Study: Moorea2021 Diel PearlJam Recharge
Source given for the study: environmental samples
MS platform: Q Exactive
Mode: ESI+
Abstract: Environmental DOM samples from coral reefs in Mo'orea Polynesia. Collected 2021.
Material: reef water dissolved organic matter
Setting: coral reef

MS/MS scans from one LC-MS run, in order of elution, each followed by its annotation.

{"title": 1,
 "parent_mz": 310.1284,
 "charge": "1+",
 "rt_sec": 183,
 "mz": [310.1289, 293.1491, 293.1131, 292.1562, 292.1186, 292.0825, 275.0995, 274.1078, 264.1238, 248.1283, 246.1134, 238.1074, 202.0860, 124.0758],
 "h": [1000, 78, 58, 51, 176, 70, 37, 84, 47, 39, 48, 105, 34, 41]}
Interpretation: The ion is C15H20NO6+.
Annotated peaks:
  124.0758 C7H10NO+ (loss of C8H10O5)
  202.0860 C12H12NO2+ (loss of C3H8O4)
  238.1074 C12H16NO4+ (loss of C3H4O2)
  246.1134 C14H16NO3+ (loss of CH2O2 + H2O)
  248.1283 C14H18NO3+ (loss of CH2O3)
  264.1238 C14H18NO4+ (loss of CH2O2)
  274.1078 C15H16NO4+ (loss of 2 H2O)
  292.1186 C15H18NO5+ (loss of H2O)
  310.1289 C15H20NO6+ (precursor)

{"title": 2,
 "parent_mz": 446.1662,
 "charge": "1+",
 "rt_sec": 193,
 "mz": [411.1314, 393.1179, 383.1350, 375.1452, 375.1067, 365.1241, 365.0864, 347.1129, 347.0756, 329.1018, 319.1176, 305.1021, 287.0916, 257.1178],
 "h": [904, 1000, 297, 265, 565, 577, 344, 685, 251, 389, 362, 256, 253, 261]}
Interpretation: C19H28NO11+; most likely C19H24O11 as [M+NH4]+. No structure assigned.
Annotated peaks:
  257.1178 C16H17O3+ (loss of C3H11NO8)
  287.0916 C16H15O5+ (loss of C3H13NO6)
  305.1021 C16H17O6+ (loss of C3H11NO5)
  319.1176 C17H19O6+ (loss of C2H9NO5)
  329.1018 C18H17O6+ (loss of CH11NO5)
  347.0756 C17H15O8+ (loss of C2H13NO3)
  347.1129 C18H19O7+ (loss of CH9NO4)
  365.0864 C17H17O9+ (loss of C2H11NO2)
  365.1241 C18H21O8+ (loss of CH7NO3)
  375.1067 C19H19O8+ (loss of H9NO3)
  383.1350 C18H23O9+ (loss of CH5NO2)
  393.1179 C19H21O9+ (loss of 2 H2O + NH3)

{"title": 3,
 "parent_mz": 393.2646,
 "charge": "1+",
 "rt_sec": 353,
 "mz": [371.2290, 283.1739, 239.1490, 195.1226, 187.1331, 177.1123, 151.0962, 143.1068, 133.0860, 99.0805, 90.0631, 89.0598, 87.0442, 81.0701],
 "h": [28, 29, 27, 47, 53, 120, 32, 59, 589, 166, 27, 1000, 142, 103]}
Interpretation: Formula C23H36O5 ([M+H]+), rings plus double bonds: 6. No structure assigned.
Annotated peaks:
  81.0701 C6H9+
  87.0442 C4H7O2+
  99.0805 C6H11O+
  143.1068 C8H15O2+
  187.1331 C10H19O3+
  195.1226 C8H19O5+ (loss of C15H18)

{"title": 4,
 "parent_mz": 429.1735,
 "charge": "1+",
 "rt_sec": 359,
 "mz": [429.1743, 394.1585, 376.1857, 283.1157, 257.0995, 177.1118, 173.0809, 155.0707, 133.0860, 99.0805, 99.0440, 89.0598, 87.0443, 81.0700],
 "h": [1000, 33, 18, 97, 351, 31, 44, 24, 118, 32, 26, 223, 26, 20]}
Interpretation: C18H30NaO10+; most likely C18H30O10 as [M+Na]+. No structure assigned. Another ion of the same compound would help confirm this.
Annotated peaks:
  81.0700 C6H9+
  87.0443 C4H7O2+
  89.0598 C4H9O2+
  99.0440 C5H7O2+
  99.0805 C6H11O+
  133.0860 C6H13O3+
  155.0707 C8H11O3+
  173.0809 C8H13O4+
  177.1118 C8H17O4+
  257.0995 C10H18NaO6+ (loss of C8H12O4)
  283.1157 C12H20NaO6+ (loss of C6H10O4)
  429.1743 C18H30NaO10+ (precursor)

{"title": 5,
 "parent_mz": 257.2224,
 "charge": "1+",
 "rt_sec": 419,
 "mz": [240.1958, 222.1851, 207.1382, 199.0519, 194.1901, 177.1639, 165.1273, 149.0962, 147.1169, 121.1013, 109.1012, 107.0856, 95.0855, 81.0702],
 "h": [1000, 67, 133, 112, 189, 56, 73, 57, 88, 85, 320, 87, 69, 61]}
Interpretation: C14H29N2O2+; most likely C14H28N2O2 as [M+H]+. No structure assigned.
Candidates, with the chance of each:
  tetradecanediamide, NC(=O)CCCCCCCCCCCCC(N)=O as [M+H]+ (0.44)
  13-cyanotridecanoic acid, N#CCCCCCCCCCCCCC(=O)O as [M+NH4]+ (0.07)
  other (0.49)
Annotated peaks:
  81.0702 C6H9+ (loss of C8H20N2O2)
  95.0855 C7H11+ (loss of C7H18N2O2)
  107.0856 C8H11+ (loss of C6H18N2O2)
  109.1012 C8H13+ (loss of C6H16N2O2)
  121.1013 C9H13+ (loss of C5H16N2O2)
  147.1169 C11H15+ (loss of C3H14N2O2)
  165.1273 C11H17O+ (loss of C3H12N2O)
  177.1639 C13H21+ (loss of CH8N2O2)
  194.1901 C13H24N+ (loss of CH5NO2)
  222.1851 C14H24NO+ (loss of H2O + NH3)
  240.1958 C14H26NO2+ (loss of NH3)

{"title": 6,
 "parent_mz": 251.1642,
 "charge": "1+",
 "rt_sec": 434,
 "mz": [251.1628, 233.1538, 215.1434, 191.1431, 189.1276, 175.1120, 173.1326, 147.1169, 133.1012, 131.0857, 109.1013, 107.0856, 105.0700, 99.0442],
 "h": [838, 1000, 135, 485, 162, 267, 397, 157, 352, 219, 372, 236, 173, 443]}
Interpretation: No annotation.

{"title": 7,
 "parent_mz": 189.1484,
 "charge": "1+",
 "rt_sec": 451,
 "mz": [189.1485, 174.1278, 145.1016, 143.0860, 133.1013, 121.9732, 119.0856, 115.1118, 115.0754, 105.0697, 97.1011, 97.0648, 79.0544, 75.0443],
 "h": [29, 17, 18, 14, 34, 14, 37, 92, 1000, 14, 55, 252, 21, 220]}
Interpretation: C10H21O3+; most likely C10H20O3 as [M+H]+. No structure assigned.
Annotated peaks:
  75.0443 C3H7O2+ (loss of C7H14O)
  97.0648 C6H9O+ (loss of C4H12O2)
  97.1011 C7H13+ (loss of C3H8O3)
  115.0754 C6H11O2+ (loss of C4H10O)
  115.1118 C7H15O+ (loss of C3H6O2)
  189.1485 C10H21O3+ (precursor)

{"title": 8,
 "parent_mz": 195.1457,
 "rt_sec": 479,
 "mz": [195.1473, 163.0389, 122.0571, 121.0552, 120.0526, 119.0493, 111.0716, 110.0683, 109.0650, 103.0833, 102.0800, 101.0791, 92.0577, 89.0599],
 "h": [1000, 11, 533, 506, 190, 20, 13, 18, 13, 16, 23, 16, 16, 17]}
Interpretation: Unknown.

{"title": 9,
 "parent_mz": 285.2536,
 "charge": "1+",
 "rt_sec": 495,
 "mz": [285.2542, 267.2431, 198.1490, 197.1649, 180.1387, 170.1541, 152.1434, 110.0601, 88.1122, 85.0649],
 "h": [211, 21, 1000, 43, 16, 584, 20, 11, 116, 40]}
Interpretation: The ion is C16H33N2O2+. Class: Fatty Acyls.
Annotated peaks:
  85.0649 C5H9O+
  88.1122 C5H14N+ (loss of C11H19NO2)
  170.1541 C10H20NO+ (loss of C6H13NO)
  197.1649 C11H21N2O+ (loss of C5H12O)
  198.1490 C11H20NO2+ (loss of C5H13N)
  285.2542 C16H33N2O2+ (precursor)

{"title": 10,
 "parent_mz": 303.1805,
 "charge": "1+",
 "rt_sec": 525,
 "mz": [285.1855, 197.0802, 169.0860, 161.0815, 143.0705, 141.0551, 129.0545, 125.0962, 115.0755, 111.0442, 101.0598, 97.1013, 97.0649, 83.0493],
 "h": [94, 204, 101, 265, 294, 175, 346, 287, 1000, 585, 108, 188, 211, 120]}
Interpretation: C15H27O6+; most likely C15H26O6 as [M+H]+. No structure assigned.
Annotated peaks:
  83.0493 C5H7O+
  97.0649 C6H9O+
  97.1013 C7H13+
  101.0598 C5H9O2+
  111.0442 C6H7O2+ (loss of C9H20O4)
  115.0755 C6H11O2+ (loss of C9H16O4)
  125.0962 C8H13O+ (loss of C7H14O5)
  129.0545 C6H9O3+ (loss of C9H18O3)
  141.0551 C7H9O3+ (loss of C8H18O3)
  143.0705 C7H11O3+ (loss of C8H16O3)
  161.0815 C7H13O4+ (loss of C8H14O2)
  169.0860 C9H13O3+ (loss of C6H14O3)

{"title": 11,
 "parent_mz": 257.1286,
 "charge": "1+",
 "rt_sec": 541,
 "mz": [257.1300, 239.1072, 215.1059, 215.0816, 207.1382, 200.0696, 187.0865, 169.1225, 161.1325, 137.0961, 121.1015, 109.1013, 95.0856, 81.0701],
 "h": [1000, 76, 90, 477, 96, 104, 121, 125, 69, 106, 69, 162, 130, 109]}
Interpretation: The ion is C15H17N2O2+.
Annotated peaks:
  81.0701 C6H9+ (loss of C9H8N2O2)
  95.0856 C7H11+ (loss of C8H6N2O2)
  109.1013 C8H13+ (loss of C7H4N2O2)
  121.1015 C9H13+ (loss of C6H4N2O2)
  137.0961 C9H13O+ (loss of C6H4N2O)
  161.1325 C12H17+ (loss of C3N2O2)
  187.0865 C11H11N2O+ (loss of C4H6O)
  215.0816 C12H11N2O2+ (loss of C3H6)
  215.1059 C14H15O2+ (loss of CH2N2)
  257.1300 C15H17N2O2+ (precursor)

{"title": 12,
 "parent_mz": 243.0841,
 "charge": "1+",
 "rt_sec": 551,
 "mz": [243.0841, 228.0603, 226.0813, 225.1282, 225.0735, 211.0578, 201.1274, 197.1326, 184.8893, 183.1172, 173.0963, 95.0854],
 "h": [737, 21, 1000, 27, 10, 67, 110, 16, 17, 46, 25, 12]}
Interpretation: C15H15OS+; most likely C15H14OS as [M+H]+. No structure assigned.
Candidates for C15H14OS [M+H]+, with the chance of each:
  9,9-dimethylthioxanthene 10-oxide, CC1(C)c2ccccc2S(=O)c2ccccc21 (0.10)
  2,7-dimethyl-9H-thioxanthene 10-oxide, Cc1ccc2c(c1)Cc1cc(C)ccc1S2=O (0.07)
  2-ethyl-8-methyldibenzothiophene 5-oxide, CCc1ccc2c(c1)-c1cc(C)ccc1S2=O (0.04)
  1,2-dimethyl-9H-thioxanthene 10-oxide, Cc1ccc2c(c1C)Cc1ccccc1S2=O (0.04)
  other (0.75)
Annotated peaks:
  183.1172 C14H15+ (loss of COS)
  211.0578 C14H11S+ (loss of CH4O)
  226.0813 C15H14S+•
  243.0841 C15H15OS+ (precursor)

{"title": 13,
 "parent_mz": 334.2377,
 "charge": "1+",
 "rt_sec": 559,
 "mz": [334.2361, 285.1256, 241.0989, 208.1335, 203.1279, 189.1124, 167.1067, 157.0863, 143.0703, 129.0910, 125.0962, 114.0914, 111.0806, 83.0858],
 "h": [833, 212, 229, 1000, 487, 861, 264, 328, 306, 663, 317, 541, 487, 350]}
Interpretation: The ion is C20H32NO3+.
Annotated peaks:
  83.0858 C6H11+
  111.0806 C7H11O+
  114.0914 C6H12NO+
  125.0962 C8H13O+
  129.0910 C7H13O2+
  143.0703 C7H11O3+ (loss of C13H21N)
  157.0863 C8H13O3+ (loss of C12H19N)
  167.1067 C10H15O2+ (loss of C10H17NO)
  208.1335 C12H18NO2+ (loss of C8H14O)
  334.2361 C20H32NO3+ (precursor)

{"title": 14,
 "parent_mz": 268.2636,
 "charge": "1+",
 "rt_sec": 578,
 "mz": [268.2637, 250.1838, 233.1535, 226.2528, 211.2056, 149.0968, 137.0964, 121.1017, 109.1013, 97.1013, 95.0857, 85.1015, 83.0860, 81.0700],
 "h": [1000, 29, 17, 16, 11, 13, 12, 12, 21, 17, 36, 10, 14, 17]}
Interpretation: The ion is C17H34NO+.
Annotated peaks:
  81.0700 C6H9+ (loss of C11H25NO)
  83.0860 C6H11+ (loss of C11H23NO)
  85.1015 C6H13+ (loss of C11H21NO)
  95.0857 C7H11+ (loss of C10H23NO)
  97.1013 C7H13+ (loss of C10H21NO)
  109.1013 C8H13+ (loss of C9H21NO)
  121.1017 C9H13+ (loss of C8H21NO)
  137.0964 C9H13O+ (loss of C8H21N)
  211.2056 C14H27O+ (loss of C3H7N)
  226.2528 C15H32N+ (loss of C2H2O)
  268.2637 C17H34NO+ (precursor)

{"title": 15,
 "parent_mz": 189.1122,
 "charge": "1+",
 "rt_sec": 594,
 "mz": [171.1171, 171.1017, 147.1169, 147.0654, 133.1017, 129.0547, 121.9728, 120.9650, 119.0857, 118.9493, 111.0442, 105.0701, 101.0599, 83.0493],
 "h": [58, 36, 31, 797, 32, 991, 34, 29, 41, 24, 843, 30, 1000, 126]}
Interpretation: The ion is C9H17O4+. Class: Fatty Acyls.
Annotated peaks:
  83.0493 C5H7O+ (loss of C4H10O3)
  101.0599 C5H9O2+ (loss of C4H8O2)
  111.0442 C6H7O2+ (loss of C3H10O2)
  129.0547 C6H9O3+ (loss of C3H8O)
  147.0654 C6H11O4+ (loss of C3H6)

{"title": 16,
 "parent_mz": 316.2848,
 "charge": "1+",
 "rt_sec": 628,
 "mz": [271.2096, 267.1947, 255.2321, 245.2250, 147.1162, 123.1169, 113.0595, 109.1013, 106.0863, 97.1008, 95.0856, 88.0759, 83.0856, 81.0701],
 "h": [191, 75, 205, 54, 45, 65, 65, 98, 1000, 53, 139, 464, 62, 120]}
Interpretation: C18H38NO3+; most likely C18H37NO3 as [M+H]+. No structure assigned.
Candidates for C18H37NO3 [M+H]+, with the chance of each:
  N,N-bis(2-hydroxyethyl)tetradecanamide, CCCCCCCCCCCCCC(=O)N(CCO)CCO (0.26)
  other (0.74)
Annotated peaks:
  81.0701 C6H9+
  83.0856 C6H11+
  88.0759 C4H10NO+
  95.0856 C7H11+
  97.1008 C7H13+
  106.0863 C4H12NO2+
  109.1013 C8H13+
  113.0595 C6H9O2+
  123.1169 C9H15+ (loss of C9H23NO3)
  147.1162 C11H15+ (loss of C7H23NO3)
  255.2321 C16H31O2+ (loss of C2H7NO)

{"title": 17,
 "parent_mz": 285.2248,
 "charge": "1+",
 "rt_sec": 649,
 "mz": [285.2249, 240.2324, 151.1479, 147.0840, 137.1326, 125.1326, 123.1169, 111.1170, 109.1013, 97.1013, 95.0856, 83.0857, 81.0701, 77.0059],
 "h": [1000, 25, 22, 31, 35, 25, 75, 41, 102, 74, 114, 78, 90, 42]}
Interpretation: C17H33OS+; most likely C17H32OS as [M+H]+. No structure assigned.
Annotated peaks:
  77.0059 C2H5OS+
  81.0701 C6H9+
  83.0857 C6H11+
  95.0856 C7H11+ (loss of C10H22OS)
  97.1013 C7H13+ (loss of C10H20OS)
  109.1013 C8H13+ (loss of C9H20OS)
  111.1170 C8H15+ (loss of C9H18OS)
  123.1169 C9H15+ (loss of C8H18OS)
  125.1326 C9H17+ (loss of C8H16OS)
  137.1326 C10H17+ (loss of C7H16OS)
  147.0840 C7H15OS+ (loss of C10H18)
  151.1479 C11H19+ (loss of C6H14OS)
  285.2249 C17H33OS+ (precursor)

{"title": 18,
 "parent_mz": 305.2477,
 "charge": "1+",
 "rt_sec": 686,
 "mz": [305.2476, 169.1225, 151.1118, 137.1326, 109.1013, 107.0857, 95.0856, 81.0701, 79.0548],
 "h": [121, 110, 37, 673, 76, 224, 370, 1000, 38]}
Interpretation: C20H33O2+; most likely C20H32O2 as [M+H]+. No structure assigned. Class: Prenol lipids.
Candidates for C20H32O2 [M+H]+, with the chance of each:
  C=CCC12CCCC1(OC1CC3CCC1(C)C3(C)C)OCC2 (0.08)
  CC1=CCC(CCOC(=O)CC2CC=C(C)C2(C)C)C1(C)C (0.04)
  CC(C)=CC1C(C(=O)OC2CC3CCC2(C)C3(C)C)C1(C)C (0.04)
  CC1(C)C2CCC(C2)C1C(=O)OC1CC2CCC1(C)C2(C)C (0.03)
  other (0.81)
Annotated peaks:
  81.0701 C6H9+
  95.0856 C7H11+
  107.0857 C8H11+ (loss of C12H22O2)
  109.1013 C8H13+ (loss of C12H20O2)
  137.1326 C10H17+ (loss of C10H16O2)
  169.1225 C10H17O2+ (loss of C10H16)
  305.2476 C20H33O2+ (precursor)
